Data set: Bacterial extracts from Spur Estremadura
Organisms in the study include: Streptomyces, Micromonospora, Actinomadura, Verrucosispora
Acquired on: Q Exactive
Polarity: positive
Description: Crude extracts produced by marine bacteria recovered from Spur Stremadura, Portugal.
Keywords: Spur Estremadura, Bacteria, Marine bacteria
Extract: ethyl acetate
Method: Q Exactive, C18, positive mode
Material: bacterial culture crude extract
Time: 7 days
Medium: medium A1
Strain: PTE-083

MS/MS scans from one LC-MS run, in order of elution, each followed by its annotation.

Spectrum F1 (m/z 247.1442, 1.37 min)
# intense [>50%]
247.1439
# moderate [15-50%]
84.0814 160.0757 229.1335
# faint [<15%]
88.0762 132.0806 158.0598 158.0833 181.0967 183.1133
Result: The ion is C14H19N2O2+. (p = 0.92)

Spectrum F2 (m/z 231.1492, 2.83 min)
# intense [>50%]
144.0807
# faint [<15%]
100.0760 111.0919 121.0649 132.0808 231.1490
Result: C14H19N2O+; most likely C14H18N2O as [M+H]+. No structure assigned. Class: Indoles and derivatives. (p = 0.80)

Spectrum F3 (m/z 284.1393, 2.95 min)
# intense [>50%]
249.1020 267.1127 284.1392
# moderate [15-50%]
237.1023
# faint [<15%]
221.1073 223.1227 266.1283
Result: C16H18N3O2+; most likely C16H17N3O2 as [M+H]+. No structure assigned. (p = 0.94)

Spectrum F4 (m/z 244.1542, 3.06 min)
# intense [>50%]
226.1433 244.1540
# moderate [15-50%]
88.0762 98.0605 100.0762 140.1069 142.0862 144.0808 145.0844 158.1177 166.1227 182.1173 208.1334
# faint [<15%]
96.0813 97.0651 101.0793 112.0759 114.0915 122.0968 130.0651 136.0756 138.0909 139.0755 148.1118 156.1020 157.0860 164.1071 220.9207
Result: The ion is C12H22NO4+. (p = 0.97)

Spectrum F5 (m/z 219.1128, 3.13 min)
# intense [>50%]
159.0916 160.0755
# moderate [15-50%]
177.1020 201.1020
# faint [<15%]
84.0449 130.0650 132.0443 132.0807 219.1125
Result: C12H15N2O2+; most likely C12H14N2O2 as [M+H]+. No structure assigned. Class: Indoles and derivatives. (p = 1.00).
Possible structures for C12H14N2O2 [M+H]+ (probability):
  N-Acetylserotonin, CC(=O)NCCc1c[nH]c2ccc(O)cc12 (11%)
  3a-acetoxyl-1,2,3,3a,8,8a-hexahydropyrrolo-[2,3-b]indol, CC(=O)OC12CCNC1Nc1ccccc12 (3%)
  other (86%)

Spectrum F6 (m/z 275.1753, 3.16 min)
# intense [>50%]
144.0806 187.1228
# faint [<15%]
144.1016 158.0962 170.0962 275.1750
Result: C16H23N2O2+; most likely C16H22N2O2 as [M+H]+. No structure assigned. Class: Indoles and derivatives. (p = 0.91).
Possible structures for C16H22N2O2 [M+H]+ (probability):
  ethyl 3-[2-(1H-indol-3-yl)ethylamino]butanoate, CCOC(=O)CC(C)NCCc1c[nH]c2ccccc12 (46%)
  other (54%)

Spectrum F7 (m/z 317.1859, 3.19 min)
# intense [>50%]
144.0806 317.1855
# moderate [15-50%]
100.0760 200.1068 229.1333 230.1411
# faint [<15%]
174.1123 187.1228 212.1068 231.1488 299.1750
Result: The ion is C18H25N2O3+. (p = 0.93)

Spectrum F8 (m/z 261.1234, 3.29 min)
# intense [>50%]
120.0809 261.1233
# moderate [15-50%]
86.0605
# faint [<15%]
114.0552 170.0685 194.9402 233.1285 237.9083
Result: [M+H]+ of C14H16N2O3. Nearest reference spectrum cyclo(Phe-4-Hyp), O=C1NC(Cc2ccccc2)C(=O)N2CC(O)CC12; the fit is partial, so an isomer is as likely. Ambiguous: cyclo(-L-Phe-D-6-Hyp) (O=C1C(Cc2ccccc2)NC(=O)C2(O)CCCN12) fits too.

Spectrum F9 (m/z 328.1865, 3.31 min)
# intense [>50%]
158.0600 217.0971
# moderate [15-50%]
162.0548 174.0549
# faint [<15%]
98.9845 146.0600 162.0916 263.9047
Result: No annotation.

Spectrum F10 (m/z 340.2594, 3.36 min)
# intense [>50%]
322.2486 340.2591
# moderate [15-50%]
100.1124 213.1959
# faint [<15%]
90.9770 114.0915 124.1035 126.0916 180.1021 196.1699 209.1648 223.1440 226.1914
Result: C18H34N3O3+; most likely C18H33N3O3 as [M+H]+. No structure assigned. Class: Lactams. (p = 0.93).
Possible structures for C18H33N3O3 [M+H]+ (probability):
  O=C1CCCCCNC(=O)CCCCC(=O)NCCCCCCN1 (in silico) (18%)
  O=C1CCCCCNC(=O)CCCCCNC(=O)CCCCCN1 (16%)
  other (66%)

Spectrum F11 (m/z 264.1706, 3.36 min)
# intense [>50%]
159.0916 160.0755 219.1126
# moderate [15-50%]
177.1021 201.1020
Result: Tentative composition C14H22N3O2+. (p = 0.58)

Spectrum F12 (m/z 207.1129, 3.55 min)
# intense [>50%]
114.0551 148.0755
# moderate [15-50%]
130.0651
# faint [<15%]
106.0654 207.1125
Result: The ion is C11H15N2O2+. (p = 1.00)

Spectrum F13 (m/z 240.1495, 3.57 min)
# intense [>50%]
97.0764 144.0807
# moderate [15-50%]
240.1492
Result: C15H18N3+; most likely C15H17N3 as [M+H]+. No structure assigned. (p = 0.92)

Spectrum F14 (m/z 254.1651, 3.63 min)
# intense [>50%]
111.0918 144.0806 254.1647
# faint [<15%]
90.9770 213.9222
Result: The ion is C16H20N3+. Class: Indoles and derivatives. (p = 0.99)

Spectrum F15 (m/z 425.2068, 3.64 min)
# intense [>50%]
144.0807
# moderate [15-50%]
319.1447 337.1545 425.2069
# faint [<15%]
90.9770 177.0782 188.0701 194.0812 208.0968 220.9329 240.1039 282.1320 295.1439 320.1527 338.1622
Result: C24H29N2O5+; most likely C24H28N2O5 as [M+H]+. No structure assigned. (p = 0.89)

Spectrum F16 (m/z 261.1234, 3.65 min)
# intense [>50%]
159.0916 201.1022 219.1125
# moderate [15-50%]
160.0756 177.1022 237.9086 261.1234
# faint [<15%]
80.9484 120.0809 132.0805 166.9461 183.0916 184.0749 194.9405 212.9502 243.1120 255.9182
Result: The ion is C14H17N2O3+. (p = 1.00)

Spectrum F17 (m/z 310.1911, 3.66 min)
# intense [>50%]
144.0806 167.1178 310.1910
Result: C19H24N3O+; most likely C19H23N3O as [M+H]+. No structure assigned. (p = 0.89)

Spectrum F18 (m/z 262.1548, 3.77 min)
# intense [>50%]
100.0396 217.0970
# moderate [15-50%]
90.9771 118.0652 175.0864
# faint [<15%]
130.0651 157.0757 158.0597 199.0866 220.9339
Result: Tentative composition C14H20N3O2+. This ion alone may not settle the call. (p = 0.77)

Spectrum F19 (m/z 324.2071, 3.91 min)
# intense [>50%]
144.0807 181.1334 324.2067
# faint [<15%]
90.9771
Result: C20H26N3O+; most likely C20H25N3O as [M+H]+. No structure assigned. Class: Indoles and derivatives. (p = 0.90)

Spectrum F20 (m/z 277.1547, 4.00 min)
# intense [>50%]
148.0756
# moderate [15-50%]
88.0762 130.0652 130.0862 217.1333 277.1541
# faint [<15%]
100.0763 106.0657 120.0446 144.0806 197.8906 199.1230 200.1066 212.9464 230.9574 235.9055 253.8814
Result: C15H21N2O3+; most likely C15H20N2O3 as [M+H]+. No structure assigned. (p = 0.85)

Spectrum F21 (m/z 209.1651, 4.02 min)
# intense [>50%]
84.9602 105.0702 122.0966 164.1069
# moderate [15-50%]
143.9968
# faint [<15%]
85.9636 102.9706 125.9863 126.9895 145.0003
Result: The ion is C12H21N2O+. (p = 1.00).
Possible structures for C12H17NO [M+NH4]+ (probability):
  C4 0 N-Acyl 2-phenylethylamine, CCCC(=O)NCCc1ccccc1 (17%)
  N-Phenethylisobutyramide, CC(C)C(=O)NCCc1ccccc1 (3%)
  other (80%)

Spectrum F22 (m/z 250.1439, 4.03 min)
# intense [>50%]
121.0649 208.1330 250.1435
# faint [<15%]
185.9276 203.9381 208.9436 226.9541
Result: The ion is C14H20NO3+. (p = 0.91)
